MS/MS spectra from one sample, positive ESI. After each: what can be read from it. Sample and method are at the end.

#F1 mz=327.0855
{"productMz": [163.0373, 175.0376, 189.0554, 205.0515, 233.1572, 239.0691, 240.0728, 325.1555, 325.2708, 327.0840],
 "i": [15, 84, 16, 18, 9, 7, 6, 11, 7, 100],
 "label": ["C9H7O3+", "C10H7O3+", "C11H9O3+", "", "", "C15H11O3+ (C3H4O3 lost)", "", "", "", "C18H15O6+ (precursor)"]}
-> Ion formula C18H15O6+; adduct and structure open. Estimated probability 0.94. RT 158 s.

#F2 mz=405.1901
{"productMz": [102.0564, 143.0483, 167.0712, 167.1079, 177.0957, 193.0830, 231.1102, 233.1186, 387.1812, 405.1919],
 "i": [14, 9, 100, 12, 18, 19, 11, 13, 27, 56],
 "label": ["", "C10H7O+", "C9H11O3+", "", "", "", "", "C14H17O3+", "C22H27O6+ (H2O lost)", "C22H29O7+ (precursor)"]}
-> Ion formula C22H29O7+; adduct and structure open. Estimated probability 0.95. RT 181 s.

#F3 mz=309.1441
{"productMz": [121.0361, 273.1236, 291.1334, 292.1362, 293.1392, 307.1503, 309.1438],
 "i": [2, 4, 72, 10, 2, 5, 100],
 "label": ["", "C15H17N2O3+ (2 H2O lost)", "C15H19N2O4+ (H2O lost)", "", "", "", "C15H21N2O5+ (precursor)"]}
-> C15H21N2O5+; most likely C15H20N2O5 as [M+H]+. No structure assigned. Estimated probability 0.83. RT 191 s.

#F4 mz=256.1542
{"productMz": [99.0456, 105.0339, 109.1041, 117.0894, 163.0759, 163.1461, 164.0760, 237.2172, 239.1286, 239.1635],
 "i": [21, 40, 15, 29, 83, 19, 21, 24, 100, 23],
 "label": ["", "C7H5O+", "", "", "C10H11O2+ (C3H11NO2 lost)", "", "", "", "C13H19O4+ (NH3 lost)", ""]}
-> Ion formula C13H22NO4+; adduct and structure open. Another ion of the same compound would help confirm this. Estimated probability 0.95. RT 248 s.

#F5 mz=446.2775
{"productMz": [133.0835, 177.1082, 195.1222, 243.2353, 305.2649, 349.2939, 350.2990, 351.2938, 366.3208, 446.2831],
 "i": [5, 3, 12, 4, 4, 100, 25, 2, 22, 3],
 "label": ["", "", "C8H19O5+", "", "", "C19H41O5+ (H3NO3S lost)", "", "", "", ""]}
-> Ion formula C19H44NO8S+; adduct and structure open. Another ion of the same compound would help confirm this. Estimated probability 0.91. RT 334 s.

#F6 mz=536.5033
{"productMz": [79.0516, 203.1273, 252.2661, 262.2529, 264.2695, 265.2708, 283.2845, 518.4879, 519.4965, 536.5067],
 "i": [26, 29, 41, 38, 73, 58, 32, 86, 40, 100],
 "label": ["", "", "C17H34N+", "C18H32N+", "C18H34N+", "", "", "", "", "C34H66NO3+ (precursor)"]}
-> ceramide; Cer 34:2;O2; C34H65NO3; [M+H]+. RT 574 s.

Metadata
Sample origin: Homo sapiens
Mass spectrometer: maXis
Preparation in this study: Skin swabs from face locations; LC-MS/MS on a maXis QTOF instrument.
Treatment: Colgate facial cleanser
Material: facial skin swab
Time: day 1, 24 hours after first use
Title: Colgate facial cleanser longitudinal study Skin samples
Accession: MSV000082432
